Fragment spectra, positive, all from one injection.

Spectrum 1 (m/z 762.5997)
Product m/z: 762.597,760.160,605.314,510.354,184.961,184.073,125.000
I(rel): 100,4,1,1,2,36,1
annotation: C42H85NO8P+ (precursor),-,-,-,-,C5H15NO4P+,-
What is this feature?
[M+H]+ of PC 34:0, C42H84NO8P (rule-based lipid annotation). Elutes at 447 s.

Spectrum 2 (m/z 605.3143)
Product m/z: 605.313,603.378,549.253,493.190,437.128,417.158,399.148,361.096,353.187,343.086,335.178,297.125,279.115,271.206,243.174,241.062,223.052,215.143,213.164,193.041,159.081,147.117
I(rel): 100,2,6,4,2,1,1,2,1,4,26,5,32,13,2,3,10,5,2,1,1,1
annotation: C33H51O6P2+ (precursor),-,-,-,-,-,-,-,-,-,C19H28O3P+,-,C15H20O3P+,C19H27O+,C17H23O+,-,C11H12O3P+,C15H19O+,C16H21+,-,C11H11O+,-
What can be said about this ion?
Level 3: C33H50O6P2 | [M+H]+ | Bis (2,4-di-tert-butylphenyl) pentaerythritol diphosphite or isomer | CC(C)(C)c1ccc(OP2OCC3(CO2)COP(Oc2ccc(C(C)(C)C)cc2C(C)(C)C)OC3)c(C(C)(C)C)c1. Elutes at 447 s.

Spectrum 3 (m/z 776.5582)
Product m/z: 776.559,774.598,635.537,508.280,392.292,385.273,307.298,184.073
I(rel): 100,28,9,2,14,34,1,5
annotation: C45H79NO7P+ (precursor),-,-,C27H43NO6P+,C20H43NO4P+,-,-,C5H15NO4P+
Annotation?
The ion is C45H79NO7P+. Class: Glycerophospholipids. Elutes at 438 s.

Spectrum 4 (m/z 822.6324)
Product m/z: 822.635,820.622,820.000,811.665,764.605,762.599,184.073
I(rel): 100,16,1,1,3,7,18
annotation: C48H89NO7P+ (precursor),-,-,-,C46H85O6P+•,-,C5H15NO4P+
What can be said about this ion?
Level 3: PC O-40:5 | C48H88NO7P | [M+H]+. Elutes at 449 s.

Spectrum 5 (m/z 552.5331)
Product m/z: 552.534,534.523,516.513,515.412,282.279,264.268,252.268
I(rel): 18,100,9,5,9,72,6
annotation: C35H70NO3+ (precursor),C35H68NO2+ (loss of H2O),C35H66NO+ (loss of 2 H2O),-,C18H36NO+,C18H34N+,C17H34N+
What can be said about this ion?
Fragments are those of a ceramide. Mass fits Cer 18:1;O2/17:0, C35H69NO3, as [M+H]+. Elutes at 439 s.

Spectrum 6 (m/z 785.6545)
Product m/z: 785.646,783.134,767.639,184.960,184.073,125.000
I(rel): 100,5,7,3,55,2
annotation: C45H90N2O6P+ (precursor),-,C45H88N2O5P+ (loss of H2O),-,C5H15NO4P+,C2H6O4P+
Which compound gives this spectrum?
SM 40:2;O2, C45H89N2O6P, [M+H]+; sphingomyelin by its class-specific fragments. Sum composition; the individual chains are not resolved. Elutes at 449 s.

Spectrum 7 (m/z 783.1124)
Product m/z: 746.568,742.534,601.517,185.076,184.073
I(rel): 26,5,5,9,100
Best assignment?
No confident match or formula. Elutes at 397 s.

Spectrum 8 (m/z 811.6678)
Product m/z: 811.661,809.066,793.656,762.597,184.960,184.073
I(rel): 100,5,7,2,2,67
annotation: C47H92N2O6P+ (precursor),-,C47H90N2O5P+ (loss of H2O),-,-,C5H15NO4P+
Best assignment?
Level 3: SM 42:3;O2 | C47H91N2O6P | [M+H]+. Sum composition; the individual chains are not resolved. Elutes at 448 s.

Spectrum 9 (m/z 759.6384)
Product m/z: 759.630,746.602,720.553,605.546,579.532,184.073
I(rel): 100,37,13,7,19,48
annotation: C43H88N2O6P+ (precursor),-,-,-,-,C5H15NO4P+
Annotation?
SM 38:1;O2, C43H87N2O6P, [M+H]+; sphingomyelin by its class-specific fragments. Elutes at 456 s.

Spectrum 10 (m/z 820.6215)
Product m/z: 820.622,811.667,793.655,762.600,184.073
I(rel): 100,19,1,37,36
annotation: C48H87NO7P+ (precursor),-,-,-,C5H15NO4P+
Annotation?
Level 3: PC O-40:6 | C48H86NO7P | [M+H]+. Only the total of carbons and double bonds is known. Elutes at 448 s.

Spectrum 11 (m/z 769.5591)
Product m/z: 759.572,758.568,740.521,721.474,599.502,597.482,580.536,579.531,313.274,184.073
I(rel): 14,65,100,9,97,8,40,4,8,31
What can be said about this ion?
Unknown. Elutes at 389 s.

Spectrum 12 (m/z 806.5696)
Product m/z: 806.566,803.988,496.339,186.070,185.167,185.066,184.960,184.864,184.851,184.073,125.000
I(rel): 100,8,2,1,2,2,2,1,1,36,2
annotation: C46H81NO8P+ (precursor),-,-,-,-,-,-,-,-,C5H15NO4P+,C2H6O4P+
Which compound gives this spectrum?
[M+H]+ of PC 38:6, C46H80NO8P (rule-based lipid annotation). Elutes at 375 s.

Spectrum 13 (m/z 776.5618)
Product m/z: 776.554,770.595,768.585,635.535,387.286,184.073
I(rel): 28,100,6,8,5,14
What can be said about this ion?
No annotation. Elutes at 413 s.

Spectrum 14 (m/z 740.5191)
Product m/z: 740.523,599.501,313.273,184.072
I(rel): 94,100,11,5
annotation: C41H75NO8P+ (precursor),C39H67O4+ (loss of C2H8NO4P),C19H37O3+,C5H15NO4P+
Which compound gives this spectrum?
The ion is C41H75NO8P+. Class: Glycerophospholipids. Elutes at 388 s.

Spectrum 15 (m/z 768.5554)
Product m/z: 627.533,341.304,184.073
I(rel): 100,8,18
annotation: C41H71O4+ (loss of C2H8NO4P),C21H41O3+,C5H15NO4P+
What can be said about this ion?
The ion is C43H79NO8P+. Class: Glycerophospholipids. Elutes at 427 s.

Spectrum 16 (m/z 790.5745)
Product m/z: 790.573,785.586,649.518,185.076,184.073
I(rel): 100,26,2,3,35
annotation: C46H81NO7P+ (precursor),-,-,-,C5H15NO4P+
What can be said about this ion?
Level 3: PC O-38:7 | C46H80NO7P | [M+H]+. Elutes at 397 s.

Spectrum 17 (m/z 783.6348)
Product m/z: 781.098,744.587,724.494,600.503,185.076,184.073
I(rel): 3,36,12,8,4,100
annotation: -,-,-,-,-,C5H15NO4P+
What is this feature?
SM 40:3;O2, C45H87N2O6P, [M+H]+; sphingomyelin by its class-specific fragments. Elutes at 416 s.

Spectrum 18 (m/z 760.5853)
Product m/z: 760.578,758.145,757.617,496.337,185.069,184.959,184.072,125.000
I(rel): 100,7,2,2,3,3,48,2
annotation: C42H83NO8P+ (precursor),-,-,C24H51NO7P+,-,-,C5H15NO4P+,C2H6O4P+
What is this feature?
phosphatidylcholine; PC 34:1; C42H82NO8P; [M+H]+. Elutes at 412 s.

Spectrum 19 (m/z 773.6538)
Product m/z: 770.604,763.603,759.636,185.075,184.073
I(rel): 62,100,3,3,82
annotation: -,-,-,-,C5H15NO4P+
Which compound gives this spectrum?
Fragments are those of a sphingomyelin. Mass fits SM 39:1;O2, C44H89N2O6P, as [M+H]+. Elutes at 456 s.

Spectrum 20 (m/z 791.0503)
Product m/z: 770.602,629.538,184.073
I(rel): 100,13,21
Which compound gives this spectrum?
Unknown. Elutes at 422 s.

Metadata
Organism: Homo sapiens
Material: plasma
Study: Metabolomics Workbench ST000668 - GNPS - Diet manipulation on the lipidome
